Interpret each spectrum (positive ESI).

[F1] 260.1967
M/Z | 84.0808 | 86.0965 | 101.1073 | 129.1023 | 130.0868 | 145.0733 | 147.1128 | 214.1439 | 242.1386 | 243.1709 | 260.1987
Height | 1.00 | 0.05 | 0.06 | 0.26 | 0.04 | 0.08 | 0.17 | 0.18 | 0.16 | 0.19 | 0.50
ion | C5H10N+ | C5H12N+ | C5H13N2+ | C6H13N2O+ | C6H12NO2+ | - | C6H15N2O2+ | - | - | C12H23N2O3+ (loss of NH3) | C12H26N3O3+ precursor
What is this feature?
[M+H]+ of C12H25N3O3. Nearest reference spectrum H-Lys-Leu-OH, CC(C)CC(NC(=O)C(N)CCCCN)C(=O)O; the fit is partial, so an isomer is as likely. The spectrum does not separate it from Lysyl-Isoleucine (CCC(C)C(NC(=O)C(N)CCCCN)C(=O)O). Eluted at 3.9 min. CE 32.

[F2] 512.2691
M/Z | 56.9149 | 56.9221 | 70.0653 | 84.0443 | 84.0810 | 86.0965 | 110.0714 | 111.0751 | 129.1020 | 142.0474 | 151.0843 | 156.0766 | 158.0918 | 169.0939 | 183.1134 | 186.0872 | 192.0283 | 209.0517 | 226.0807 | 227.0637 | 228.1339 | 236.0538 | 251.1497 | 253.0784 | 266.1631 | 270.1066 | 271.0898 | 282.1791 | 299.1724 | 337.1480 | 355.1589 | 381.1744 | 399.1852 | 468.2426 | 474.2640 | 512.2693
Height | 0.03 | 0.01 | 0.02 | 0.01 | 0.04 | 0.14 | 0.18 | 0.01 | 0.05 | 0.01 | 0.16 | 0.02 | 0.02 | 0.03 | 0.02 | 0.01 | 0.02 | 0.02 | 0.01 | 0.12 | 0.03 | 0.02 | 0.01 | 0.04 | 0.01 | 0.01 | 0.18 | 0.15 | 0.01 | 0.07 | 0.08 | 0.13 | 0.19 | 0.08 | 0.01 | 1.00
ion | - | - | C4H8N+ | C4H6NO+ | C5H10N+ | C5H12N+ | C5H8N3+ | - | C6H13N2O+ | C4H9NNaO3+ | C6H12N2NaO+ | C6H10N3O2+ | C6H12N3O2+ | - | C9H15N2O2+ | C7H12N3O3+ | - | C4H9N4O6+ | C7H13N3NaO4+ | C7H12N2NaO5+ | C10H18N3O3+ | - | - | C6H13N4O7+ | - | C9H17N3NaO5+ | C9H16N2NaO6+ | C12H25N3NaO3+ | - | C13H22N4NaO5+ | C13H24N4NaO6+ | C15H26N4NaO6+ | C15H28N4NaO7+ | C19H35N5NaO7+ (loss of C2H4O) | - | C21H39N5NaO8+ precursor
Annotation?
Ion C21H39N5NaO8+, likely [M+Na]+ of C21H39N5O8; structure open. Eluted at 3.9 min. CE 32.

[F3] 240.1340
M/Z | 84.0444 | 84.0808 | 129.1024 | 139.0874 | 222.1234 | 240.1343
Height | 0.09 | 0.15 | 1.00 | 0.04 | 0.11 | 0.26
ion | C4H6NO+ | C5H10N+ | C6H13N2O+ | - | C11H16N3O2+ (loss of H2O) | C11H18N3O3+ precursor
Which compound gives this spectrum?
Ion formula C11H18N3O3+; adduct and structure open. Class: Carboxylic acids and derivatives. Eluted at 3.9 min. CE 32.

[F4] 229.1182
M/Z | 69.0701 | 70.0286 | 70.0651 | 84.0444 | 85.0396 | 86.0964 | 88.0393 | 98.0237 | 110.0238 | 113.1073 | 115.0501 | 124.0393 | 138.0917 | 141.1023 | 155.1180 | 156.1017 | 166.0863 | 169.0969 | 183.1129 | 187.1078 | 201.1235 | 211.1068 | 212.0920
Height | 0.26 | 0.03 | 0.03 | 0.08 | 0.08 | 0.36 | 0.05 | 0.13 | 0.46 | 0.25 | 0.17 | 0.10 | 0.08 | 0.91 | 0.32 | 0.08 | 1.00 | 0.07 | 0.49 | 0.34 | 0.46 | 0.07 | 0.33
ion | C5H9+ | - | - | C4H6NO+ | C3H5N2O+ | C5H12N+ | C3H6NO2+ | C4H4NO2+ | C5H4NO2+ | C6H13N2+ | C4H7N2O2+ | C6H6NO2+ | C8H12NO+ (loss of C2H5NO3) | C7H13N2O+ (loss of C3H4O3) | C8H15N2O+ (loss of C2H2O3) | C8H14NO2+ (loss of C2H3NO2) | C9H12NO2+ (loss of CH5NO2) | C8H13N2O2+ (loss of C2H4O2) | C9H15N2O2+ (loss of CH2O2) | C8H15N2O3+ (loss of C2H2O) | C9H17N2O3+ (loss of CO) | - | C10H14NO4+ (loss of NH3)
Annotation?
Ion formula C10H17N2O4+; adduct and structure open. Class: Carboxylic acids and derivatives. Eluted at 3.9 min. CE 32.

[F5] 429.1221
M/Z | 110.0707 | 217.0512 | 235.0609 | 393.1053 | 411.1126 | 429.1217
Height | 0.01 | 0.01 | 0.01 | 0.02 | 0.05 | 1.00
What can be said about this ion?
No confident match or formula. Eluted at 4.0 min. CE 32.

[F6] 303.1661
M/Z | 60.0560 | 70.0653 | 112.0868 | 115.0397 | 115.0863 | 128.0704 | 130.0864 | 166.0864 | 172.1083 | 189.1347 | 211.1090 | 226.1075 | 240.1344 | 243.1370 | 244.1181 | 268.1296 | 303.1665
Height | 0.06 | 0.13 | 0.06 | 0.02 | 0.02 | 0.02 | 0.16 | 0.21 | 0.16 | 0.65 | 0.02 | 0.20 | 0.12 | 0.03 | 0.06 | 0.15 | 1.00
ion | - | C4H8N+ | C5H10N3+ | - | - | - | C6H12NO2+ | C9H12NO2+ | C7H14N3O2+ | C7H17N4O2+ | - | C11H16NO4+ (loss of CH7N3O) | C11H18N3O3+ (loss of CH5NO2) | - | C11H18NO5+ (loss of CH5N3) | C12H18N3O4+ (loss of H2O + NH3) | C12H23N4O5+ precursor
Identity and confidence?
C12H23N4O5+ fits the precursor and fragments; [M+H]+ of C12H22N4O5. Structure not assigned. Eluted at 3.9 min. CE 32.

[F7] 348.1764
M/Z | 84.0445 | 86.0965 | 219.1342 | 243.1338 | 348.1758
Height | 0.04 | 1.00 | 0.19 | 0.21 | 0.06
ion | - | C5H12N+ | C9H19N2O4+ | C11H19N2O4+ | C14H26N3O7+ precursor
Which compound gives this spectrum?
Ion C14H26N3O7+, likely [M+H]+ of C14H25N3O7; structure open. Eluted at 4.0 min. CE 32.
Structure candidates for C14H25N3O7 [M+H]+, most likely first: CC(C)CC(NC(=O)CCC(N)C(=O)O)C(=O)NC(CO)C(=O)O (0.08); Ile-Glu-Ser, CCC(C)C(N)C(=O)NC(CCC(=O)O)C(=O)NC(CO)C(=O)O (0.04); CCC(C)C(NC(=O)CCC(N)C(=O)O)C(=O)NC(CO)C(=O)O (in silico) (0.04); other (0.84)

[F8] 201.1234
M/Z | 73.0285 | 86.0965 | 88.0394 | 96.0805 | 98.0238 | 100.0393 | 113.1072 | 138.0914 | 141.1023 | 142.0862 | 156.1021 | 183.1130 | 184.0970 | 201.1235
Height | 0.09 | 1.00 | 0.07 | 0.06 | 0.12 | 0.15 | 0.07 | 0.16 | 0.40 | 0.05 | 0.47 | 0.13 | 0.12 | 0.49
ion | C3H5O2+ | C5H12N+ | C3H6NO2+ | C6H10N+ | C4H4NO2+ | C4H6NO2+ | C6H13N2+ (loss of C3H4O3) | C8H12NO+ (loss of CH5NO2) | C7H13N2O+ (loss of C2H4O2) | C7H12NO2+ (loss of C2H5NO) | C8H14NO2+ (loss of CH3NO) | C9H15N2O2+ (loss of H2O) | C9H14NO3+ (loss of NH3) | C9H17N2O3+ precursor
What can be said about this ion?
Ion formula C9H17N2O3+; adduct and structure open. Possibly formed in the source. Eluted at 3.9 min. CE 32.

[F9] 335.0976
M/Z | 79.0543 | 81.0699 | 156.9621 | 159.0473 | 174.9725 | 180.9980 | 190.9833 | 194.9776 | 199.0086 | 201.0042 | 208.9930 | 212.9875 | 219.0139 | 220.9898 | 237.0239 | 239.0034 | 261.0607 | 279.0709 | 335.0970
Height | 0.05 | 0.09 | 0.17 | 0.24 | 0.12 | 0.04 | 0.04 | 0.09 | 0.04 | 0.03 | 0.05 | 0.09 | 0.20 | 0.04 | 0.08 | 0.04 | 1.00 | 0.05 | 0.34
ion | C6H7+ | C6H9+ | CHO9+ | - | CH3O10+ | C4H5O8+ | - | C4H3O9+ | C4H7O9+ | - | C5H5O9+ | C4H5O10+ | C7H7O8+ | - | C7H9O9+ (loss of C6H10O) | - | C10H13O8+ (loss of C3H6O2) | C10H15O9+ (loss of C3H4O) | C13H19O10+ precursor
Annotation?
Formula only (level 4): ion C13H19O10+; adduct uncertain. Eluted at 4.0 min. CE 32.

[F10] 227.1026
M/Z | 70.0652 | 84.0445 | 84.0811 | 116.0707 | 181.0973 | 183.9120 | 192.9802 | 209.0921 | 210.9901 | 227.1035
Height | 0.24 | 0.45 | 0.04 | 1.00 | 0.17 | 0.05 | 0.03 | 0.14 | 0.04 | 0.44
ion | C4H8N+ pyrrolinium (proline/pyrrolidine immonium) | C4H6NO+ (*C1CCC(=O)N1) | C5H10N+ | C5H10NO2+ | C9H13N2O2+ (loss of CH2O2) | - | - | C10H13N2O3+ (loss of H2O) | - | C10H15N2O4+ precursor
Which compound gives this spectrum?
[M+H]+ of PyroGlu-Pro (C10H14N2O4); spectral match. O=C1CCC(C(=O)N2CCCC2C(=O)O)N1 Regioisomers cannot be ruled out by MS2. Eluted at 4.0 min. CE 32.

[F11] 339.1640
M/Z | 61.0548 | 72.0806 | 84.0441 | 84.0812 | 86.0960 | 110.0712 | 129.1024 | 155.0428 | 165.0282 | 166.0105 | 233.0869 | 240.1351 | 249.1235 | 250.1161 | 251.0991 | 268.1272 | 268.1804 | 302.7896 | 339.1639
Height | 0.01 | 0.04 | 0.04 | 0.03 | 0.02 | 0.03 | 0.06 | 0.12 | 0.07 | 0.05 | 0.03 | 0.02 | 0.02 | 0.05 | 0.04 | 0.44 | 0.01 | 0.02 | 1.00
ion | - | C4H10N+ | C4H6NO+ | C5H10N+ | - | C5H8N3+ | C6H13N2O+ | C4H8N2NaO3+ | C5H6N2NaO3+ | C5H5NNaO4+ | - | - | - | C10H17N3NaO3+ (loss of C3H7NO2) | - | C10H19N3NaO4+ (loss of C3H5NO) | - | - | C13H24N4NaO5+ precursor
Best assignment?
Ion C13H24N4NaO5+, likely [M+Na]+ of C13H24N4O5; structure open. Class: Polypeptides. Another ion of the same compound would help confirm this. Eluted at 4.0 min. CE 32.

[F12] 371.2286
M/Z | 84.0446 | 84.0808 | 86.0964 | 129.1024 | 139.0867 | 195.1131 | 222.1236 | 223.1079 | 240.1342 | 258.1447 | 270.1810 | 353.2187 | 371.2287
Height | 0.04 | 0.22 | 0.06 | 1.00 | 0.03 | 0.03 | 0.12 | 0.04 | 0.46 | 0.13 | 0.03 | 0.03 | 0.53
ion | - | C5H10N+ | C5H12N+ | C6H13N2O+ | - | - | C11H16N3O2+ | C11H15N2O3+ | C11H18N3O3+ | C11H20N3O4+ | - | - | C17H31N4O5+ precursor
Annotation?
Ion formula C17H31N4O5+; adduct and structure open. Eluted at 3.9 min. CE 32.

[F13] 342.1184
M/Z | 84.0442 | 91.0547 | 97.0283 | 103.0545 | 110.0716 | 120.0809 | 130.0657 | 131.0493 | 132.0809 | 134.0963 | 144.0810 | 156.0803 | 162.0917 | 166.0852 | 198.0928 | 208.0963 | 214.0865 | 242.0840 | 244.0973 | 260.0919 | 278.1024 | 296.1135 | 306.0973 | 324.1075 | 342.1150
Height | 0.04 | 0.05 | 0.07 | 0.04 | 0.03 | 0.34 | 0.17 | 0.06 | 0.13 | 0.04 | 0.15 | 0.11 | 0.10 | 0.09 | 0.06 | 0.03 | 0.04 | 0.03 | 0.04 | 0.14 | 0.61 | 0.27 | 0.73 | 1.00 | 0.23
ion | - | C7H7+ | C5H5O2+ | C8H7+ | - | C8H10N+ | C9H8N+ | C9H7O+ | C9H10N+ | - | C10H10N+ | C11H10N+ | C10H12NO+ | - | - | C11H14NO3+ | C13H12NO2+ | - | C14H14NO3+ (loss of CH6O5) | C14H14NO4+ (loss of CH6O4) | C14H16NO5+ (loss of CH2O2 + H2O) | C14H18NO6+ (loss of CH2O2) | C15H16NO6+ (loss of 2 H2O) | C15H18NO7+ (loss of H2O) | C15H20NO8+ precursor
Best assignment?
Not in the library, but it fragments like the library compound (O=CC(NC(Cc1ccccc1)C(=O)O)C(O)C(O)C(O)CO) offset by +13.9793 = +O -H2. Ion C15H20NO8+, neutral C15H19NO8. Reads as CH2 oxidized to a carbonyl. The formula is firmer than the structure. Eluted at 4.0 min. CE 32.

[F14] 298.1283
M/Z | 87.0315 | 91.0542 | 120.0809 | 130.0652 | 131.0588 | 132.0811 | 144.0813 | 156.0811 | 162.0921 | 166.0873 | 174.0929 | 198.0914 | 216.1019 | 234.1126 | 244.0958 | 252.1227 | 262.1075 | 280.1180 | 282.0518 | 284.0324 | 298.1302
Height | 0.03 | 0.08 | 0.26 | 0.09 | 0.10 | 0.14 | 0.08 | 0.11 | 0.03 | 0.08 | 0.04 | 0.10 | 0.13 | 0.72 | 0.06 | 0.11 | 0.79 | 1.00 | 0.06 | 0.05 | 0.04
ion | - | C7H7+ | C8H10N+ | C9H8N+ | - | C9H10N+ | C10H10N+ | C11H10N+ | C10H12NO+ | C9H12NO2+ | - | C13H12NO+ | C13H14NO2+ (loss of CH6O4) | C13H16NO3+ (loss of CH2O2 + H2O) | - | C13H18NO4+ (loss of CH2O2) | C14H16NO4+ (loss of 2 H2O) | C14H18NO5+ (loss of H2O) | - | - | C14H20NO6+ precursor
Best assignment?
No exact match. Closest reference: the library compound, O=CC(NC(Cc1ccccc1)C(=O)O)C(O)C(O)C(O)CO ([M+H]+ 328.1391), shifted by -30.0106 (-CH2O). Formula C14H19NO6, [M+H]+. The scaffold is a hypothesis. Eluted at 3.9 min. CE 32.

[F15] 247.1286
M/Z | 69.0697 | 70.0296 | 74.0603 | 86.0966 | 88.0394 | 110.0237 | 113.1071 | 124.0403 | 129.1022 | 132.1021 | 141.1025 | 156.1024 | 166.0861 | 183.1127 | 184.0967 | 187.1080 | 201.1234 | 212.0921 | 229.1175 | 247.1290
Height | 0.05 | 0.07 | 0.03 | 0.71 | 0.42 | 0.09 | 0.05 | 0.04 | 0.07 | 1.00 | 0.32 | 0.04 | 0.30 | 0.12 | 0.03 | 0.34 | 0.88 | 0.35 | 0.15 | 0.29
ion | C5H9+ | C3H4NO+ | C3H8NO+ | C5H12N+ | C3H6NO2+ | C5H4NO2+ | C6H13N2+ | C6H6NO2+ | C6H13N2O+ | C6H14NO2+ | C7H13N2O+ | C8H14NO2+ (loss of C2H5NO3) | C9H12NO2+ (loss of CH7NO3) | C9H15N2O2+ (loss of CH2O2 + H2O) | C9H14NO3+ (loss of CH5NO2) | C8H15N2O3+ (loss of C2H4O2) | C9H17N2O3+ (loss of CH2O2) | C10H14NO4+ (loss of H2O + NH3) | - | C10H19N2O5+ precursor
Which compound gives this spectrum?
Putatively aspartylleucine (C10H18N2O5, [M+H]+): CC(C)CC(NC(=O)C(N)CC(=O)O)C(=O)O A positional isomer or stereoisomer could give the same spectrum. Eluted at 4.0 min. CE 32.

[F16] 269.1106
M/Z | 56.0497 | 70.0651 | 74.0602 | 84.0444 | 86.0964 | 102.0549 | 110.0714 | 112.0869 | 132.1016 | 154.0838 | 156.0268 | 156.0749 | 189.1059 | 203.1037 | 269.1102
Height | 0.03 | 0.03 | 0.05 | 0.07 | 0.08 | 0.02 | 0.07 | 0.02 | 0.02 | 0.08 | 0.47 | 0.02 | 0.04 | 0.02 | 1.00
ion | C3H6N+ | C4H8N+ | C3H8NO+ | C4H6NO+ | C5H12N+ | - | - | - | - | C6H13NNaO2+ | C4H7NNaO4+ | - | - | - | C10H18N2NaO5+ precursor
Annotation?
Ion C10H18N2NaO5+, likely [M+Na]+ of C10H18N2O5; structure open. Class: Carboxylic acids and derivatives. Eluted at 3.9 min. CE 32.

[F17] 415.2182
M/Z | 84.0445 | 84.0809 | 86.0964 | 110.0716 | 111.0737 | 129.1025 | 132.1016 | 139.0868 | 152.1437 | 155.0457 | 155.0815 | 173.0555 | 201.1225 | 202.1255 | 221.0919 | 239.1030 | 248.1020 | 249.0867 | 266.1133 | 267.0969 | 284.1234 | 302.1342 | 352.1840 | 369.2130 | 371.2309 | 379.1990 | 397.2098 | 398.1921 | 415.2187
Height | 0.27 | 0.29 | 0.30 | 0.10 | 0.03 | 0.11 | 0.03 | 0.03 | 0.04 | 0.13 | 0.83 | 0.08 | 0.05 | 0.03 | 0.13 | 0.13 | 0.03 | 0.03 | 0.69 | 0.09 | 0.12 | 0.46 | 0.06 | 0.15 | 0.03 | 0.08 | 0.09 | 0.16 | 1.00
ion | C4H6NO+ | C5H10N+ | C5H12N+ | C5H8N3+ | - | C6H13N2O+ | - | - | C10H18N+ | C6H7N2O3+ | C7H11N2O2+ | C6H9N2O4+ | - | - | C11H13N2O3+ | C11H15N2O4+ | - | - | C12H16N3O4+ | C12H15N2O5+ | C12H18N3O5+ | C12H20N3O6+ | - | C17H29N4O5+ (loss of CH2O2) | - | C18H27N4O5+ (loss of 2 H2O) | C18H29N4O6+ (loss of H2O) | C18H28N3O7+ (loss of NH3) | C18H31N4O7+ precursor
What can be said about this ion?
Ion formula C18H31N4O7+; adduct and structure open. Eluted at 3.9 min. CE 32.

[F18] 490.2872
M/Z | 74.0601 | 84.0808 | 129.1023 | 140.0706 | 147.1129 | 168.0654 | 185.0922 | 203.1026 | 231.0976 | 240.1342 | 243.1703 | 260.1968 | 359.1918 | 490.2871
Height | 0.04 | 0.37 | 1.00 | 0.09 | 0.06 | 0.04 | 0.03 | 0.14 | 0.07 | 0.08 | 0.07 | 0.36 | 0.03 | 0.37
ion | C3H8NO+ | C5H10N+ | C6H13N2O+ | C7H10NO2+ | C6H15N2O2+ | C8H10NO3+ | - | C8H15N2O4+ | C9H15N2O5+ | C11H18N3O3+ | C12H23N2O3+ | C12H26N3O3+ | - | C21H40N5O8+ precursor
Annotation?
Ion C21H40N5O8+, likely [M+H]+ of C21H39N5O8; structure open. Eluted at 3.9 min. CE 32.
Structure candidates for C21H39N5O8 [M+H]+, most likely first: CC(C)CC(NC(=O)C(CCCCN)NC(=O)C(CCC(=O)O)NC(=O)C(N)C(C)O)C(=O)O (in silico) (0.10); CCC(C)C(NC(=O)C(CCCCN)NC(=O)C(CCC(=O)O)NC(=O)C(N)C(C)O)C(=O)O (in silico) (0.03); other (0.87)

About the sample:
Species: Homo sapiens
Mass spectrometer: Thermo Q Exactive HF-X Orbitrap
Study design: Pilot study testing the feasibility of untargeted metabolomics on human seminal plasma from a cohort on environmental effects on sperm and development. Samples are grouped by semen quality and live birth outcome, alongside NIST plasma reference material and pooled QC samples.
Sample metadata: material: seminal plasma; clinical group: low semen quality; birth outcome: Not-live birth; chromatography: Reversed phase; Acquity UPLC HSS T3 C18 (100 x 2.1mm, 1.8um); seminal quality: LSQ
Study: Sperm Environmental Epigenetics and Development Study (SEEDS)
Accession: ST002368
